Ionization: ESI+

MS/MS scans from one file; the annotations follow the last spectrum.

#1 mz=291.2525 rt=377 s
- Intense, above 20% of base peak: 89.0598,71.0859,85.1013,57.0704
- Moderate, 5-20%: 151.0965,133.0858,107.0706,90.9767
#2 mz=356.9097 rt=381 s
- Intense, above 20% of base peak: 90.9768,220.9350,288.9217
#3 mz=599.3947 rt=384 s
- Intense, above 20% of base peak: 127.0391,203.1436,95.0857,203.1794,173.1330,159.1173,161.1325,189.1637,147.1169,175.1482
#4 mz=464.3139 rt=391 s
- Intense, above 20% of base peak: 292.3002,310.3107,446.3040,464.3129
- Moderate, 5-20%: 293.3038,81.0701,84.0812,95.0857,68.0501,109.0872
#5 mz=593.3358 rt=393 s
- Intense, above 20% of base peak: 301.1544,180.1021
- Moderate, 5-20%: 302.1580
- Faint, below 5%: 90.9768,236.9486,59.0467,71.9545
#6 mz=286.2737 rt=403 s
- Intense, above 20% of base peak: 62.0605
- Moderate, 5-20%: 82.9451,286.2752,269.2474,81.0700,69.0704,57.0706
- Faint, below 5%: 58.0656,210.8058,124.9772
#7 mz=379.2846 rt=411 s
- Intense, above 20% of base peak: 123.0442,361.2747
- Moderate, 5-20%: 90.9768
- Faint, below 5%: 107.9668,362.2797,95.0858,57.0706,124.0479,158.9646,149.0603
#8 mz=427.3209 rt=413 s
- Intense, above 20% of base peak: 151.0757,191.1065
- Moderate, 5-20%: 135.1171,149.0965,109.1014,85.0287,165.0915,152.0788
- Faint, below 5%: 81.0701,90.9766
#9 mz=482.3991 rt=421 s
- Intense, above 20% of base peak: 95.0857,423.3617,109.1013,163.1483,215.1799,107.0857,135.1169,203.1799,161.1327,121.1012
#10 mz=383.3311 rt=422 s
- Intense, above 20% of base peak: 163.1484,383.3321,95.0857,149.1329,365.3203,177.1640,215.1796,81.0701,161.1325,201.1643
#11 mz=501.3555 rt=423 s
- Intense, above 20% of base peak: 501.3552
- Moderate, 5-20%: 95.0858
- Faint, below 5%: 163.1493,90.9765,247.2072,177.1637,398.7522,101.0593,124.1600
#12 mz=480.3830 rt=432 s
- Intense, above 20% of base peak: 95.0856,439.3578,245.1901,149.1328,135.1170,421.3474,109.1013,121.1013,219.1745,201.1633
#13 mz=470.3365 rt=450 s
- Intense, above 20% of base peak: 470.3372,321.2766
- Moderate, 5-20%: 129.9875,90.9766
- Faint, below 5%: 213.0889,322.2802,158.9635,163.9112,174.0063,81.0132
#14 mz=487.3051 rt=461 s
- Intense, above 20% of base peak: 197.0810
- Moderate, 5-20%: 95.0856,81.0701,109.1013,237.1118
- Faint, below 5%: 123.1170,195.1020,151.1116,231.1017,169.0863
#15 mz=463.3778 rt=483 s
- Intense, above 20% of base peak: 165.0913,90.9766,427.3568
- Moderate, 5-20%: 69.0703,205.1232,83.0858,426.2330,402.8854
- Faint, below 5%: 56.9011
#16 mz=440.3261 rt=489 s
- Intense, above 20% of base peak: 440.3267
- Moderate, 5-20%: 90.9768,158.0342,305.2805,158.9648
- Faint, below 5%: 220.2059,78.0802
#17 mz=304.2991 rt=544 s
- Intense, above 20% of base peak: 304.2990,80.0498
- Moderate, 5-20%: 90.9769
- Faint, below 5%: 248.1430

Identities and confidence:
1 (291.2525): The ion is C16H35O4+. Likely class: Organooxygen compounds.
Peaks: 151.0965: C6H15O4+ | 107.0706: C4H11O3+ | 85.1013: C6H13+ | 71.0859: C5H11+ | 57.0704: C4H9+
2 (356.9097): Unassigned.
3 (599.3947): Ion C36H55O7+, likely [M+H]+ of C36H54O7; structure open.
Peaks: 203.1794: C15H23+ | 203.1436: C14H19O+ | 189.1637: C14H21+ | 175.1482: C13H19+ | 173.1330: C13H17+ | 161.1325: C12H17+ | 159.1173: C12H15+ | 147.1169: C11H15+ | 127.0391: C6H7O3+ | 95.0857: C7H11+
4 (464.3139): [M+H]+ of LPE O-18:2, C23H46NO6P.
Peaks: 464.3129: C23H47NO6P+ (precursor) | 446.3040: C23H45NO5P+ (loss of H2O) | 310.3107: C20H40NO+ | 292.3002: C20H38N+ | 95.0857: C7H11+ | 84.0812: C5H10N+ | 81.0701: C6H9+ | 68.0501: C4H6N+
5 (593.3358): The ion is C33H45N4O6+. Likely class: Tetrapyrroles and derivatives. (p = 1.00).
Peaks: 301.1544: C17H21N2O3+ | 180.1021: C10H14NO2+
6 (286.2737): [M+H]+ of NAE 15:0, C17H35NO2 (rule-based lipid annotation). The spectrum gives chain length, not branching or attachment site.
Peaks: 286.2752: C17H36NO2+ (precursor) | 269.2474: C17H33O2+ (loss of NH3) | 81.0700: C6H9+ | 69.0704: C5H9+ | 62.0605: C2H8NO+ | 58.0656: C3H8N+ | 57.0706: C4H9+
7 (379.2846): Ion C23H39O4+, likely [M+H]+ of C23H38O4; structure open.
Peaks: 361.2747: C23H37O3+ (loss of H2O) | 123.0442: C7H7O2+
8 (427.3209): The ion is C28H43O3+. Likely class: Prenol lipids.
Peaks: 191.1065: C12H15O2+ | 165.0915: C10H13O2+ | 151.0757: C9H11O2+ | 149.0965: C10H13O+ | 135.1171: C10H15+ | 109.1014: C8H13+ | 85.0287: C4H5O2+ | 81.0701: C6H9+
Chance of each structure for C28H42O3 [M+H]+: 13'-Hydroxy-gamma-tocotrienol, CC(=CCCC(C)=CCCC(C)=CCCC1(C)CCc2cc(O)c(C)c(C)c2O1)CO: 13% | CC(=CCCC1(C)CCc2cc(O)c(C)c(C)c2O1)CCC=C(C)CCC(=O)C(C)C (in silico): 3% | other: 84%
9 (482.3991): The ion is C32H52NO2+. This ion alone may not settle the call. (p = 0.95).
Peaks: 423.3617: C30H47O+ (loss of C2H5NO) | 215.1799: C16H23+ | 203.1799: C15H23+ | 163.1483: C12H19+ | 161.1327: C12H17+ | 135.1169: C10H15+ | 121.1012: C9H13+ | 109.1013: C8H13+ | 107.0857: C8H11+ | 95.0857: C7H11+
10 (383.3311): The ion is C27H43O+. (p = 1.00).
Peaks: 383.3321: C27H43O+ (precursor) | 365.3203: C27H41+ (loss of H2O) | 215.1796: C16H23+ | 201.1643: C15H21+ | 177.1640: C13H21+ | 163.1484: C12H19+ | 161.1325: C12H17+ | 149.1329: C11H17+ | 95.0857: C7H11+ | 81.0701: C6H9+
11 (501.3555): Ion C29H50NaO5+, likely [M+Na]+ of C29H50O5; structure open. Likely class: Prenol lipids. This ion alone may not settle the call. (p = 0.91).
Peaks: 501.3552: C29H50NaO5+ (precursor) | 247.2072: C17H27O+ | 177.1637: C13H21+ | 163.1493: C12H19+ | 101.0593: C5H9O2+ | 95.0858: C7H11+
12 (480.3830): Best ion formula, uncertain: C32H50NO2+. (p = 0.50).
Peaks: 439.3578: C30H47O2+ (loss of C2H3N) | 421.3474: C30H45O+ (loss of C2H5NO) | 245.1901: C17H25O+ | 219.1745: C15H23O+ | 201.1633: C15H21+ | 149.1328: C11H17+ | 135.1170: C10H15+ | 121.1013: C9H13+ | 109.1013: C8H13+ | 95.0856: C7H11+
13 (470.3365): Unassigned.
14 (487.3051): The ion is C29H43O6+. Likely class: Prenol lipids.
Peaks: 237.1118: C13H17O4+ | 197.0810: C10H13O4+ | 195.1020: C11H15O3+ | 123.1170: C9H15+ | 109.1013: C8H13+ | 95.0856: C7H11+ | 81.0701: C6H9+
15 (463.3778): Ion C29H51O4+, likely [M+H]+ of C29H50O4; structure open. Likely class: Prenol lipids. (p = 0.96).
Peaks: 427.3568: C29H47O2+ (loss of 2 H2O) | 205.1232: C13H17O2+ | 165.0913: C10H13O2+ | 83.0858: C6H11+ | 69.0703: C5H9+
Chance of each structure for C29H50O4 [M+H]+: Cc1c(C)c2c(c(C)c1O)CCC(C)(CCCC(C)CCCC(C)(O)CCCC(C)(C)O)O2: 45% | Cc1c(C)c2c(c(C)c1O)CCC(C)(CCCC(C)CC(O)CC(C)CCCC(C)(C)O)O2: 7% | CC1=C(C)C(=O)C(CCC(C)(O)CCCC(C)CCCC(C)CCCC(C)CO)=C(C)C1=O: 4% | other: 44%
16 (440.3261): Unknown.
17 (304.2991): The ion is C21H38N+. Likely class: Pyridines and derivatives.
Peaks: 304.2990: C21H38N+ (precursor) | 80.0498: C5H6N+
